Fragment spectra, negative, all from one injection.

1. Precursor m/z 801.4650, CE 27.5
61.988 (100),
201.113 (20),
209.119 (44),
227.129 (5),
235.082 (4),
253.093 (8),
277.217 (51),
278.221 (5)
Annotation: Not annotated.

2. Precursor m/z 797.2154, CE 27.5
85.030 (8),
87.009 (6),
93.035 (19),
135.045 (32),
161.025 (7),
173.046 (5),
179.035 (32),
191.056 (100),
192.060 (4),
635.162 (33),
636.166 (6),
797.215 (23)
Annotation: Likely formula C35H42O21 ([M-H]-, ion C35H41O21-).
Peaks: 797.215 = precursor; 635.162 = C29H31O16- (loss of C6H10O5); 191.056 = C7H11O6-; 179.035 = C9H7O4-; 173.046 = C7H9O5-; 161.025 = C9H5O3-; 135.045 = C8H7O2-; 93.035 = C6H5O-; 87.009 = C3H3O3-; 85.030 = C4H5O2-

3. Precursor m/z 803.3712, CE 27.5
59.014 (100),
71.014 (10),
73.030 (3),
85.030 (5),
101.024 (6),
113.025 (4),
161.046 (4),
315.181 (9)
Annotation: The ion is C38H59O18-.
Peaks: 315.181 = C16H27O6-; 161.046 = C6H9O5-; 113.025 = C5H5O3-; 101.024 = C4H5O3-; 85.030 = C4H5O2-; 71.014 = C3H3O2-; 59.014 = C2H3O2-

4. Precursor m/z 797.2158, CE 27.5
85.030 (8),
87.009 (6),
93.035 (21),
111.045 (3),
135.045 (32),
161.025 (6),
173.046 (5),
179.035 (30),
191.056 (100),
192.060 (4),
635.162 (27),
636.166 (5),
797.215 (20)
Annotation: Likely formula C35H42O21 ([M-H]-, ion C35H41O21-).
Peaks: 797.215 = precursor; 635.162 = C29H31O16- (loss of C6H10O5); 191.056 = C7H11O6-; 179.035 = C9H7O4-; 173.046 = C7H9O5-; 161.025 = C9H5O3-; 135.045 = C8H7O2-; 93.035 = C6H5O-; 87.009 = C3H3O3-; 85.030 = C4H5O2-

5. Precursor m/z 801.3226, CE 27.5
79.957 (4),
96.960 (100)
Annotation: Unknown.

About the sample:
Source given for the study: Juncus setchuensis
Mass spectrometer: Q Exactive
Title: Reference metabolome of Juncus setchuensis, several tissues, redundant spectra removed
